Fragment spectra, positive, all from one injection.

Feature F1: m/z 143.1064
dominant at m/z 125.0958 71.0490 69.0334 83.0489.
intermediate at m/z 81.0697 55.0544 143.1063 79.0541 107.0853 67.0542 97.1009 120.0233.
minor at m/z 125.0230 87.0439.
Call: The ion is C8H15O2+. Confidence 0.98. RT 188 s.
Peak formulas, by exact mass: 55.0544 = C4H7+ loss of C4H8O2 | 67.0542 = C5H7+ loss of C3H8O2 | 69.0334 = C4H5O+ loss of C4H10O | 71.0490 = C4H7O+ loss of C4H8O | 79.0541 = C6H7+ loss of C2H8O2 | 81.0697 = C6H9+ loss of C2H6O2 | 83.0489 = C5H7O+ loss of C3H8O | 87.0439 = C4H7O2+ loss of C4H8 | 97.1009 = C7H13+ loss of CH2O2 | 107.0853 = C8H11+ loss of 2 H2O | 125.0958 = C8H13O+ loss of H2O | 143.1063 = precursor

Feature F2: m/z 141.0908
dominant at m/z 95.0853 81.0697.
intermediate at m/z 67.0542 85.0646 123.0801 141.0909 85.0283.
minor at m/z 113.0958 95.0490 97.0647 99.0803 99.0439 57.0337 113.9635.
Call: The ion is C8H13O2+. Confidence 0.99. RT 159 s.
Peak formulas, by exact mass: 57.0337 = C3H5O+ loss of C5H8O | 67.0542 = C5H7+ loss of C3H6O2 | 81.0697 = C6H9+ loss of C2H4O2 | 85.0283 = C4H5O2+ loss of C4H8 | 85.0646 = C5H9O+ loss of C3H4O | 95.0490 = C6H7O+ loss of C2H6O | 95.0853 = C7H11+ loss of CH2O2 | 97.0647 = C6H9O+ loss of C2H4O | 99.0439 = C5H7O2+ loss of C3H6 | 99.0803 = C6H11O+ loss of C2H2O | 113.0958 = C7H13O+ loss of CO | 123.0801 = C8H11O+ loss of H2O | 141.0909 = precursor

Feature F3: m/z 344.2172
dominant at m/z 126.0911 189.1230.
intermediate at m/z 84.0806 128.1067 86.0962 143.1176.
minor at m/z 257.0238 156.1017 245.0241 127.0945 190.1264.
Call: Likely formula C16H29N3O5 ([M+H]+, ion C16H30N3O5+). Class: Carboxylic acids and derivatives. Confidence 1.00. RT 178 s.
Peak formulas, by exact mass: 84.0806 = C5H10N+ | 86.0962 = C5H12N+ | 126.0911 = C7H12NO+ | 128.1067 = C7H14NO+ | 143.1176 = C7H15N2O+ | 156.1017 = C8H14NO2+ loss of C8H16N2O3 | 189.1230 = C8H17N2O3+ loss of C8H13NO2
Candidates for C16H29N3O5 [M+H]+, with the chance of each: CC(=O)NCCCCC(NC(=O)C(CC(C)C)NC(C)=O)C(=O)O (in silico), p=0.15 | CCC(C)C(NC(C)=O)C(=O)NC(CCCCNC(C)=O)C(=O)O (in silico), p=0.04 | something else, p=0.81

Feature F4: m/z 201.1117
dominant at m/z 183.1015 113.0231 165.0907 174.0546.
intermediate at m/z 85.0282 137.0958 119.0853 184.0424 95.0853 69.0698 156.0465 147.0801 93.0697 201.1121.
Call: The ion is C10H17O4+. Confidence 1.00. RT 170 s.
Peak formulas, by exact mass: 69.0698 = C5H9+ loss of C5H8O4 | 85.0282 = C4H5O2+ loss of C6H12O2 | 93.0697 = C7H9+ loss of C3H8O4 | 95.0853 = C7H11+ loss of C3H6O4 | 113.0231 = C5H5O3+ loss of C5H12O | 119.0853 = C9H11+ loss of CH6O4 | 137.0958 = C9H13O+ loss of CH2O2 + H2O | 147.0801 = C10H11O+ loss of 3 H2O | 165.0907 = C10H13O2+ loss of 2 H2O | 183.1015 = C10H15O3+ loss of H2O | 201.1121 = precursor

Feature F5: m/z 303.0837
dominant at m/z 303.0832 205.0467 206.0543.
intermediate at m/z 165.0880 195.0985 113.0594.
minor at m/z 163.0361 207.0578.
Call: Likely formula C14H16O6 ([M+Na]+, ion C14H16NaO6+). Confidence 0.99. RT 190 s.
Peak formulas, by exact mass: 113.0594 = C6H9O2+ loss of C8H7NaO4 | 163.0361 = C7H8NaO3+ loss of C7H8O3 | 205.0467 = C9H10NaO4+ loss of C5H6O2 | 206.0543 = C9H11NaO4+• | 303.0832 = precursor
Candidates for C14H16O6 [M+Na]+, with the chance of each: COc1cc(C(C)(O)C2OC(=O)C=C2C)oc(=O)c1C (in silico), p=0.14 | COC1=CC(=O)OC2(C)C1C1C(OC)=CC(=O)OC12C, p=0.04 | something else, p=0.82

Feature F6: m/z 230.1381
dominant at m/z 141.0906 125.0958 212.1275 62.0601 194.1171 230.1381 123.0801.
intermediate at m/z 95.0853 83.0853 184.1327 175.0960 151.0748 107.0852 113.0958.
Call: The ion is C11H20NO4+. Confidence 0.99. RT 164 s.
Peak formulas, by exact mass: 62.0601 = C2H8NO+ loss of C9H12O3 | 83.0853 = C6H11+ loss of C5H9NO4 | 95.0853 = C7H11+ loss of C4H9NO4 | 107.0852 = C8H11+ loss of C3H9NO4 | 113.0958 = C7H13O+ loss of C4H7NO3 | 123.0801 = C8H11O+ loss of C3H9NO3 | 125.0958 = C8H13O+ loss of C3H7NO3 | 141.0906 = C8H13O2+ loss of C3H7NO2 | 151.0748 = C9H11O2+ loss of C2H9NO2 | 175.0960 = C8H15O4+ loss of C3H5N | 184.1327 = C10H18NO2+ loss of CH2O2 | 194.1171 = C11H16NO2+ loss of 2 H2O | 212.1275 = C11H18NO3+ loss of H2O | 230.1381 = precursor

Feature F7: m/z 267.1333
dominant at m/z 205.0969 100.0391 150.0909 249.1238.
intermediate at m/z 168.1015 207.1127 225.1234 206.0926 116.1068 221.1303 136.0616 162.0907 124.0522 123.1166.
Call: Likely formula C13H18N2O4 ([M+H]+, ion C13H19N2O4+). Confidence 0.75. RT 187 s.
Peak formulas, by exact mass: 100.0391 = C4H6NO2+ loss of C9H13NO2 | 116.1068 = C6H14NO+ loss of C7H5NO3 | 123.1166 = C9H15+ loss of C4H4N2O4 | 124.0522 = C7H8O2+• | 150.0909 = C9H12NO+ loss of C4H7NO3 | 162.0907 = C10H12NO+ loss of C3H7NO3 | 168.1015 = C9H14NO2+ loss of C4H5NO2 | 205.0969 = C11H13N2O2+ loss of C2H6O2 | 206.0926 = C12H14O3+• | 207.1127 = C11H15N2O2+ loss of C2H4O2 | 225.1234 = C11H17N2O3+ loss of C2H2O

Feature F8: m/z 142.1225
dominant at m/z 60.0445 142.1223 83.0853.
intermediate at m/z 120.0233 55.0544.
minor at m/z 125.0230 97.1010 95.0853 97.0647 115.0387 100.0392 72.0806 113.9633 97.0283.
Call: Likely formula C8H15NO ([M+H]+, ion C8H16NO+). Confidence 0.93. RT 172 s.
Peak formulas, by exact mass: 55.0544 = C4H7+ loss of C4H9NO | 60.0445 = C2H6NO+ loss of C6H10 | 83.0853 = C6H11+ loss of C2H5NO | 95.0853 = C7H11+ loss of CH5NO | 97.1010 = C7H13+ loss of CH3NO | 142.1223 = precursor
Candidates for C8H15NO [M+H]+, with the chance of each: N-Cyclohexylacetamide, CC(=O)NC1CCCCC1, p=0.47 | something else, p=0.53

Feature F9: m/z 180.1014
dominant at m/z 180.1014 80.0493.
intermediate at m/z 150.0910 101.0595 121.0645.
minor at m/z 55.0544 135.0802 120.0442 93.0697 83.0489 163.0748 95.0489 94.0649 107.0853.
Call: The ion is C10H14NO2+. Confidence 0.99. RT 163 s.
Peak formulas, by exact mass: 55.0544 = C4H7+ loss of C6H7NO2 | 80.0493 = C5H6N+ loss of C5H8O2 | 83.0489 = C5H7O+ loss of C5H7NO | 93.0697 = C7H9+ loss of C3H5NO2 | 94.0649 = C6H8N+ loss of C4H6O2 | 95.0489 = C6H7O+ loss of C4H7NO | 101.0595 = C5H9O2+ loss of C5H5N | 107.0853 = C8H11+ loss of C2H3NO2 | 120.0442 = C7H6NO+ loss of C3H8O | 121.0645 = C8H9O+ loss of C2H5NO | 135.0802 = C9H11O+ loss of CH3NO | 150.0910 = C9H12NO+ loss of CH2O | 163.0748 = C10H11O2+ loss of NH3 | 180.1014 = precursor

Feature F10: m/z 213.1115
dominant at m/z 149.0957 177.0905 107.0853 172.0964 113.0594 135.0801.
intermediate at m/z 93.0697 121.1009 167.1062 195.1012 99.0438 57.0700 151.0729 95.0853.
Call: The ion is C11H17O4+. Confidence 1.00. RT 188 s.
Peak formulas, by exact mass: 57.0700 = C4H9+ loss of C7H8O4 | 93.0697 = C7H9+ loss of C4H8O4 | 95.0853 = C7H11+ loss of C4H6O4 | 99.0438 = C5H7O2+ loss of C6H10O2 | 107.0853 = C8H11+ loss of C3H6O4 | 113.0594 = C6H9O2+ loss of C5H8O2 | 121.1009 = C9H13+ loss of C2H4O4 | 135.0801 = C9H11O+ loss of C2H6O3 | 149.0957 = C10H13O+ loss of CH2O2 + H2O | 167.1062 = C10H15O2+ loss of CH2O2 | 177.0905 = C11H13O2+ loss of 2 H2O | 195.1012 = C11H15O3+ loss of H2O

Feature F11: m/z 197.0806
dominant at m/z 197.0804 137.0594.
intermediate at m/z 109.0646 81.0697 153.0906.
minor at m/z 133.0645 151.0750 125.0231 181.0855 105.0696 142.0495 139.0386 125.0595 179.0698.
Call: Level 3: related to the [M+H]+ ion of Terrein, CCCC1CC(=O)C(=O)C1=O, with +C2H2O (+42.0106 Da). That gives C10H12O4 ([M+H]+). The scaffold is a hypothesis. RT 160 s.
Peak formulas, by exact mass: 81.0697 = C6H9+ loss of C4H4O4 | 109.0646 = C7H9O+ loss of C3H4O3 | 133.0645 = C9H9O+ loss of CH2O2 + H2O | 137.0594 = C8H9O2+ loss of C2H4O2 | 151.0750 = C9H11O2+ loss of CH2O2 | 179.0698 = C10H11O3+ loss of H2O | 197.0804 = precursor

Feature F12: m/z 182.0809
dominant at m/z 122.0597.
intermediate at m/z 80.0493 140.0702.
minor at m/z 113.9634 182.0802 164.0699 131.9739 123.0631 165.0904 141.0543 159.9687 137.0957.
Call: Likely formula C9H11NO3 ([M+H]+, ion C9H12NO3+). Confidence 0.99. RT 184 s.
Peak formulas, by exact mass: 80.0493 = C5H6N+ loss of C4H6O3 | 122.0597 = C7H8NO+ loss of C2H4O2 | 140.0702 = C7H10NO2+ loss of C2H2O | 141.0543 = C7H9O3+ loss of C2H3N | 164.0699 = C9H10NO2+ loss of H2O | 182.0802 = precursor

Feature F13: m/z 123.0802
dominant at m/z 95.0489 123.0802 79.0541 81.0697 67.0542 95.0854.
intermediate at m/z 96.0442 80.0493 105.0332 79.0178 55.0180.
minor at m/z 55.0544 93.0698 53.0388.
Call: The ion is C8H11O+. Confidence 1.00. RT 159 s.
Peak formulas, by exact mass: 53.0388 = C4H5+ loss of C4H6O | 55.0180 = C3H3O+ loss of C5H8 | 55.0544 = C4H7+ loss of C4H4O | 67.0542 = C5H7+ loss of C3H4O | 79.0178 = C5H3O+ loss of C3H8 | 79.0541 = C6H7+ loss of C2H4O | 81.0697 = C6H9+ loss of C2H2O | 93.0698 = C7H9+ loss of CH2O | 95.0489 = C6H7O+ loss of C2H4 | 95.0854 = C7H11+ loss of CO | 123.0802 = precursor

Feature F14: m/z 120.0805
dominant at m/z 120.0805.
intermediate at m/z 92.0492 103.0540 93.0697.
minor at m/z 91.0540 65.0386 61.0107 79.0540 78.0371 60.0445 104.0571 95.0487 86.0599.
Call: The ion is C8H10N+. Confidence 1.00. RT 171 s.
Peak formulas, by exact mass: 65.0386 = C5H5+ loss of C3H5N | 79.0540 = C6H7+ loss of C2H3N | 91.0540 = C7H7+ loss of CH3N | 92.0492 = C6H6N+ loss of C2H4 | 93.0697 = C7H9+ loss of HCN | 103.0540 = C8H7+ loss of NH3 | 120.0805 = precursor

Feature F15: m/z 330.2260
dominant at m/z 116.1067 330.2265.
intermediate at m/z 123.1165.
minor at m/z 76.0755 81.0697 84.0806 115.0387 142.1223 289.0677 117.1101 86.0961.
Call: Likely formula C17H31NO5 ([M+H]+, ion C17H32NO5+). Class: Fatty Acyls. Confidence 0.96. RT 161 s.
Peak formulas, by exact mass: 76.0755 = C3H10NO+ | 81.0697 = C6H9+ | 84.0806 = C5H10N+ | 115.0387 = C5H7O3+ | 116.1067 = C6H14NO+ | 123.1165 = C9H15+ | 142.1223 = C8H16NO+ loss of C9H16O4 | 330.2265 = precursor
Candidates for C17H31NO5 [M+H]+, with the chance of each: COCCN1C(C)(C)CC(OC(=O)CCCC(=O)O)CC1(C)C (in silico), p=0.09 | COCCN1C(C)(C)CC(OC(=O)CCC(=O)OC)CC1(C)C (in silico), p=0.06 | something else, p=0.85

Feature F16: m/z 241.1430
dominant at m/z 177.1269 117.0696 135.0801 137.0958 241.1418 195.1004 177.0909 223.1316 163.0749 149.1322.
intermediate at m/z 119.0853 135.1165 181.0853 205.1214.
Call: Likely formula C13H20O4 ([M+H]+, ion C13H21O4+). Confidence 0.94. RT 166 s.
Peak formulas, by exact mass: 117.0696 = C9H9+ loss of C4H12O4 | 119.0853 = C9H11+ loss of C4H10O4 | 135.0801 = C9H11O+ loss of C4H10O3 | 135.1165 = C10H15+ loss of C3H6O4 | 137.0958 = C9H13O+ loss of C4H8O3 | 149.1322 = C11H17+ loss of C2H4O4 | 163.0749 = C10H11O2+ loss of C3H10O2 | 177.0909 = C11H13O2+ loss of C2H8O2 | 177.1269 = C12H17O+ loss of CH2O2 + H2O | 181.0853 = C10H13O3+ loss of C3H8O | 195.1004 = C11H15O3+ loss of C2H6O | 205.1214 = C13H17O2+ loss of 2 H2O | 223.1316 = C13H19O3+ loss of H2O | 241.1418 = precursor

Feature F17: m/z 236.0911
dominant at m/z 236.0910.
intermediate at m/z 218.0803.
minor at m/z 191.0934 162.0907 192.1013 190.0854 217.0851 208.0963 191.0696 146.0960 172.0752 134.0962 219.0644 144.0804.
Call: The ion is C12H14NO4+. Confidence 0.99. RT 169 s.
Peak formulas, by exact mass: 134.0962 = C9H12N+ loss of C3H2O4 | 144.0804 = C10H10N+ loss of C2H4O4 | 146.0960 = C10H12N+ loss of C2H2O4 | 162.0907 = C10H12NO+ loss of C2H2O3 | 172.0752 = C11H10NO+ loss of CH2O2 + H2O | 190.0854 = C11H12NO2+ loss of CH2O2 | 191.0696 = C11H11O3+ loss of CH3NO | 191.0934 = C11H13NO2+• | 192.1013 = C11H14NO2+ loss of CO2 | 208.0963 = C11H14NO3+ loss of CO | 218.0803 = C12H12NO3+ loss of H2O | 219.0644 = C12H11O4+ loss of NH3 | 236.0910 = precursor

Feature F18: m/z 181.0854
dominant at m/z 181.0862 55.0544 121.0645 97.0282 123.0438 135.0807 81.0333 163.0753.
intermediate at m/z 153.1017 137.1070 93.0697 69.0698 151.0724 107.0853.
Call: The ion is C10H13O3+. Confidence 1.00. RT 158 s.
Peak formulas, by exact mass: 55.0544 = C4H7+ loss of C6H6O3 | 69.0698 = C5H9+ loss of C5H4O3 | 81.0333 = C5H5O+ loss of C5H8O2 | 93.0697 = C7H9+ loss of C3H4O3 | 97.0282 = C5H5O2+ loss of C5H8O | 107.0853 = C8H11+ loss of C2H2O3 | 121.0645 = C8H9O+ loss of C2H4O2 | 123.0438 = C7H7O2+ loss of C3H6O | 135.0807 = C9H11O+ loss of CH2O2 | 163.0753 = C10H11O2+ loss of H2O | 181.0862 = precursor

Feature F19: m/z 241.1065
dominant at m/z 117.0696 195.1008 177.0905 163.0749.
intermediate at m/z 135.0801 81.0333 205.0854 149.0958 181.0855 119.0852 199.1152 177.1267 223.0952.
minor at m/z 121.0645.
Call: Likely formula C12H16O5 ([M+H]+, ion C12H17O5+). Confidence 0.95. RT 161 s.
Peak formulas, by exact mass: 81.0333 = C5H5O+ loss of C7H12O4 | 117.0696 = C9H9+ loss of C3H8O5 | 119.0852 = C9H11+ loss of C3H6O5 | 121.0645 = C8H9O+ loss of C4H8O4 | 135.0801 = C9H11O+ loss of C3H6O4 | 149.0958 = C10H13O+ loss of C2H4O4 | 163.0749 = C10H11O2+ loss of C2H6O3 | 177.0905 = C11H13O2+ loss of CH2O2 + H2O | 181.0855 = C10H13O3+ loss of C2H4O2 | 195.1008 = C11H15O3+ loss of CH2O2 | 205.0854 = C12H13O3+ loss of 2 H2O | 223.0952 = C12H15O4+ loss of H2O
Candidates for C12H16O5 [M+H]+, with the chance of each: 2-carboxyethyl-5-furanpentanoic acid, O=C(O)CCCCc1ccc(CCC(=O)O)o1, p=0.18 | 3-methyl-5-carboxypropyl-2-furanpropanoic acid, Cc1cc(CCCC(=O)O)oc1CCC(=O)O, p=0.04 | something else, p=0.78

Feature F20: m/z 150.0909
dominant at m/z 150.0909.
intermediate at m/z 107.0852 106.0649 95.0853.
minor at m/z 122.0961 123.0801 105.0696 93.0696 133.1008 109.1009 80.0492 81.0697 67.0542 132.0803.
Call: The ion is C9H12NO+. Confidence 0.99. RT 188 s.
Peak formulas, by exact mass: 67.0542 = C5H7+ loss of C4H5NO | 80.0492 = C5H6N+ loss of C4H6O | 81.0697 = C6H9+ loss of C3H3NO | 93.0696 = C7H9+ loss of C2H3NO | 95.0853 = C7H11+ loss of C2HNO | 105.0696 = C8H9+ loss of CH3NO | 106.0649 = C7H8N+ loss of C2H4O | 107.0852 = C8H11+ loss of HNCO | 122.0961 = C8H12N+ loss of CO | 123.0801 = C8H11O+ loss of HCN | 132.0803 = C9H10N+ loss of H2O | 150.0909 = precursor

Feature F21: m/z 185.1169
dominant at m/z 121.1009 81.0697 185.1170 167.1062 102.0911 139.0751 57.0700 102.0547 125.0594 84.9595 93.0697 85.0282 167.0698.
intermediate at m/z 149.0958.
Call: Likely formula C10H16O3 ([M+H]+, ion C10H17O3+). Confidence 0.96. RT 184 s.
Peak formulas, by exact mass: 57.0700 = C4H9+ loss of C6H8O3 | 81.0697 = C6H9+ loss of C4H8O3 | 85.0282 = C4H5O2+ loss of C6H12O | 93.0697 = C7H9+ loss of C3H8O3 | 121.1009 = C9H13+ loss of CH2O2 + H2O | 125.0594 = C7H9O2+ loss of C3H8O | 139.0751 = C8H11O2+ loss of C2H6O | 149.0958 = C10H13O+ loss of 2 H2O | 167.1062 = C10H15O2+ loss of H2O | 185.1170 = precursor

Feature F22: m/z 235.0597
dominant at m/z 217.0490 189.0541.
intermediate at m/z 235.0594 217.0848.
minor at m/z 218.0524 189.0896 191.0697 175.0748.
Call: The ion is C12H11O5+. Confidence 1.00. RT 179 s.
Peak formulas, by exact mass: 189.0541 = C11H9O3+ loss of CH2O2 | 217.0490 = C12H9O4+ loss of H2O | 235.0594 = precursor

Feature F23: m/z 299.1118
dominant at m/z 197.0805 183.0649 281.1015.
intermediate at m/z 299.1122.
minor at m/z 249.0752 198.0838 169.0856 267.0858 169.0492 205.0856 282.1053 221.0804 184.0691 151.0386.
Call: Likely formula C14H18O7 ([M+H]+, ion C14H19O7+). Confidence 0.99. RT 189 s.
Peak formulas, by exact mass: 169.0492 = C8H9O4+ loss of C6H10O3 | 169.0856 = C9H13O3+ loss of C5H6O4 | 183.0649 = C9H11O4+ loss of C5H8O3 | 197.0805 = C10H13O4+ loss of C4H6O3 | 249.0752 = C13H13O5+ loss of CH6O2 | 267.0858 = C13H15O6+ loss of CH4O | 281.1015 = C14H17O6+ loss of H2O | 299.1122 = precursor
Candidates for C14H18O7 [M+H]+, with the chance of each: COc1cc(C(C)(O)C(O)C(C)=CC(=O)O)oc(=O)c1C (in silico), p=0.10 | something else, p=0.90

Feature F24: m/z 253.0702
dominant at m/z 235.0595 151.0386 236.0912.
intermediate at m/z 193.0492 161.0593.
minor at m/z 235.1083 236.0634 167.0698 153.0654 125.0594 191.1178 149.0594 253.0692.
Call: Likely formula C12H12O6 ([M+H]+, ion C12H13O6+). Confidence 0.97. RT 170 s.
Peak formulas, by exact mass: 125.0594 = C7H9O2+ loss of C5H4O4 | 151.0386 = C8H7O3+ loss of C4H6O3 | 161.0593 = C10H9O2+ loss of C2H4O4 | 167.0698 = C9H11O3+ loss of C3H2O3 | 193.0492 = C10H9O4+ loss of C2H4O2 | 235.0595 = C12H11O5+ loss of H2O | 253.0692 = precursor
Candidates for C12H12O6 [M+H]+, with the chance of each: Cc1cc(O)cc2c1C(=O)CC(O)(CC(=O)O)O2 (in silico), p=0.10 | 5-(2,4-dihydroxy-6-methylphenyl)-3,5-dioxopentanoic acid, Cc1cc(O)cc(O)c1C(=O)CC(=O)CC(=O)O, p=0.06 | CC1(O)CC(=O)c2c(CC(=O)O)cc(O)cc2O1 (in silico), p=0.06 | something else, p=0.78

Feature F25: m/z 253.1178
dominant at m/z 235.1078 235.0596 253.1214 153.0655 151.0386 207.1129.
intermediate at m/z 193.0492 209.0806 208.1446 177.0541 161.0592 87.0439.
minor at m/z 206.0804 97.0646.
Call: The ion is C12H17N2O4+. Confidence 1.00. RT 176 s.
Peak formulas, by exact mass: 87.0439 = C4H7O2+ loss of C8H10N2O2 | 97.0646 = C6H9O+ loss of C6H8N2O3 | 151.0386 = C8H7O3+ loss of C4H10N2O | 153.0655 = C7H9N2O2+ loss of C5H8O2 | 161.0592 = C10H9O2+ loss of C2H8N2O2 | 177.0541 = C10H9O3+ loss of C2H8N2O | 193.0492 = C10H9O4+ loss of C2H8N2 | 206.0804 = C11H12NO3+ loss of CH5NO | 207.1129 = C11H15N2O2+ loss of CH2O2 | 209.0806 = C11H13O4+ loss of CH4N2 | 235.1078 = C12H15N2O3+ loss of H2O

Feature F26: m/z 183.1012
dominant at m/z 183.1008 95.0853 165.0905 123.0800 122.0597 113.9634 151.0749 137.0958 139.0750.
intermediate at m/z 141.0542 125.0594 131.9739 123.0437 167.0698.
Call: The ion is C10H15O3+. Confidence 0.99. RT 188 s.
Peak formulas, by exact mass: 95.0853 = C7H11+ loss of C3H4O3 | 123.0437 = C7H7O2+ loss of C3H8O | 123.0800 = C8H11O+ loss of C2H4O2 | 125.0594 = C7H9O2+ loss of C3H6O | 137.0958 = C9H13O+ loss of CH2O2 | 139.0750 = C8H11O2+ loss of C2H4O | 141.0542 = C7H9O3+ loss of C3H6 | 151.0749 = C9H11O2+ loss of CH4O | 165.0905 = C10H13O2+ loss of H2O | 167.0698 = C9H11O3+ loss of CH4 | 183.1008 = precursor

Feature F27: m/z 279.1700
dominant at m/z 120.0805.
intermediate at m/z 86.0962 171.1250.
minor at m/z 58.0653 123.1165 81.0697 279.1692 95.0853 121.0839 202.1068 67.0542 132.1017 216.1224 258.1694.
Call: Likely formula C15H22N2O3 ([M+H]+, ion C15H23N2O3+). Class: Carboxylic acids and derivatives. Confidence 0.99. RT 177 s.
Peak formulas, by exact mass: 58.0653 = C3H8N+ | 81.0697 = C6H9+ loss of C9H14N2O3 | 86.0962 = C5H12N+ loss of C10H11NO3 | 95.0853 = C7H11+ loss of C8H12N2O3 | 120.0805 = C8H10N+ loss of C7H13NO3 | 123.1165 = C9H15+ loss of C6H8N2O3 | 279.1692 = precursor

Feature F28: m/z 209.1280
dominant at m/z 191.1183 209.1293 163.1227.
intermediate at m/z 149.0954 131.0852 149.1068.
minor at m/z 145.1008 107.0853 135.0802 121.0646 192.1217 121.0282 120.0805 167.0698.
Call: The ion is C11H17N2O2+. Confidence 0.99. RT 183 s.
Peak formulas, by exact mass: 107.0853 = C8H11+ loss of C3H6N2O2 | 120.0805 = C8H10N+ loss of C3H7NO2 | 121.0282 = C7H5O2+ loss of C4H12N2 | 121.0646 = C8H9O+ loss of C3H8N2O | 131.0852 = C10H11+ loss of CH6N2O2 | 135.0802 = C9H11O+ loss of C2H6N2O | 149.0954 = C10H13O+ loss of CH4N2O | 149.1068 = C9H13N2+ loss of C2H4O2 | 163.1227 = C10H15N2+ loss of CH2O2 | 191.1183 = C11H15N2O+ loss of H2O | 209.1293 = precursor

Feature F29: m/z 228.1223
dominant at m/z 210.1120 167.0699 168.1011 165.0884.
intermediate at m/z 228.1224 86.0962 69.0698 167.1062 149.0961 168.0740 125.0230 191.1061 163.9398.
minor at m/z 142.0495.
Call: Likely formula C11H17NO4 ([M+H]+, ion C11H18NO4+). Confidence 0.75. RT 176 s.
Peak formulas, by exact mass: 69.0698 = C5H9+ loss of C6H9NO4 | 86.0962 = C5H12N+ loss of C6H6O4 | 125.0230 = C6H5O3+ loss of C5H13NO | 142.0495 = C6H8NO3+ loss of C5H10O | 149.0961 = C10H13O+ loss of CH5NO3 | 167.0699 = C9H11O3+ loss of C2H7NO | 167.1062 = C10H15O2+ loss of CH3NO2 | 168.1011 = C9H14NO2+ loss of C2H4O2 | 210.1120 = C11H16NO3+ loss of H2O | 228.1224 = precursor

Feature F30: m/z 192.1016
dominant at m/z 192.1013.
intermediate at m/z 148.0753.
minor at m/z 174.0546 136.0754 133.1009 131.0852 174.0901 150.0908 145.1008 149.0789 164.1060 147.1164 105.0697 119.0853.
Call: The ion is C11H14NO2+. Confidence 1.00. RT 183 s.
Peak formulas, by exact mass: 105.0697 = C8H9+ loss of C3H5NO2 | 119.0853 = C9H11+ loss of C2H3NO2 | 131.0852 = C10H11+ loss of CH3NO2 | 133.1009 = C10H13+ loss of CHNO2 | 136.0754 = C8H10NO+ loss of C3H4O | 148.0753 = C9H10NO+ loss of C2H4O | 150.0908 = C9H12NO+ loss of C2H2O | 164.1060 = C10H14NO+ loss of CO | 174.0901 = C11H12NO+ loss of H2O | 192.1013 = precursor

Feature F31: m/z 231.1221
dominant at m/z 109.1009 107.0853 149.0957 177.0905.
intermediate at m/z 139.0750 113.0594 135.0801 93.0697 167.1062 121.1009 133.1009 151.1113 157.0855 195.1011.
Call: Likely formula C11H18O5 ([M+H]+, ion C11H19O5+). Confidence 0.91. RT 187 s.
Peak formulas, by exact mass: 93.0697 = C7H9+ loss of C4H10O5 | 107.0853 = C8H11+ loss of C3H8O5 | 109.1009 = C8H13+ loss of C3H6O5 | 113.0594 = C6H9O2+ loss of C5H10O3 | 121.1009 = C9H13+ loss of C2H6O5 | 133.1009 = C10H13+ loss of CH6O5 | 135.0801 = C9H11O+ loss of C2H8O4 | 139.0750 = C8H11O2+ loss of C3H8O3 | 149.0957 = C10H13O+ loss of CH6O4 | 151.1113 = C10H15O+ loss of CH4O4 | 157.0855 = C8H13O3+ loss of C3H6O2 | 167.1062 = C10H15O2+ loss of CH2O2 + H2O | 177.0905 = C11H13O2+ loss of 3 H2O | 195.1011 = C11H15O3+ loss of 2 H2O

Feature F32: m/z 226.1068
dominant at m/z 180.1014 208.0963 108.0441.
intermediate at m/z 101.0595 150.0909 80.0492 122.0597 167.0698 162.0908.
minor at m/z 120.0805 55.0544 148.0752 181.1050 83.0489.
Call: Likely formula C11H15NO4 ([M+H]+, ion C11H16NO4+). Confidence 1.00. RT 163 s.
Peak formulas, by exact mass: 55.0544 = C4H7+ loss of C7H9NO4 | 80.0492 = C5H6N+ loss of C6H10O4 | 83.0489 = C5H7O+ loss of C6H9NO3 | 101.0595 = C5H9O2+ loss of C6H7NO2 | 108.0441 = C6H6NO+ loss of C5H10O3 | 120.0805 = C8H10N+ loss of C3H6O4 | 122.0597 = C7H8NO+ loss of C4H8O3 | 148.0752 = C9H10NO+ loss of C2H6O3 | 150.0909 = C9H12NO+ loss of C2H4O3 | 162.0908 = C10H12NO+ loss of CH2O2 + H2O | 167.0698 = C9H11O3+ loss of C2H5NO | 180.1014 = C10H14NO2+ loss of CH2O2 | 208.0963 = C11H14NO3+ loss of H2O
Candidates for C11H15NO4 [M+H]+, with the chance of each: 5-[2-formyl-5-(hydroxymethyl)pyrrol-1-yl]pentanoic acid, O=Cc1ccc(CO)n1CCCCC(=O)O (in silico), p=0.11 | something else, p=0.89

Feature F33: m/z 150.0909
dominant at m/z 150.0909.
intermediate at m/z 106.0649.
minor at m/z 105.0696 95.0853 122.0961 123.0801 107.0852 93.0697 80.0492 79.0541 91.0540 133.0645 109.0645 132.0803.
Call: The ion is C9H12NO+. Confidence 0.99. RT 165 s.
Peak formulas, by exact mass: 79.0541 = C6H7+ loss of C3H5NO | 80.0492 = C5H6N+ loss of C4H6O | 91.0540 = C7H7+ loss of C2H5NO | 93.0697 = C7H9+ loss of C2H3NO | 95.0853 = C7H11+ loss of C2HNO | 105.0696 = C8H9+ loss of CH3NO | 106.0649 = C7H8N+ loss of C2H4O | 107.0852 = C8H11+ loss of HNCO | 109.0645 = C7H9O+ loss of C2H3N | 122.0961 = C8H12N+ loss of CO | 123.0801 = C8H11O+ loss of HCN | 132.0803 = C9H10N+ loss of H2O | 133.0645 = C9H9O+ loss of NH3 | 150.0909 = precursor

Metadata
Sample origin: Alternaria
Instrument: Q Exactive
Study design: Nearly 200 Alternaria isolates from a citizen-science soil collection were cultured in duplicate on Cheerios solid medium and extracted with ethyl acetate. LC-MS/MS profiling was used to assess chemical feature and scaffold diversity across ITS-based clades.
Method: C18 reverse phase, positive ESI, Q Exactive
Extract: ethyl acetate
Material: fungal culture extract
Time: 3 weeks
Title: Chemical and Genetic Fungal Diversity
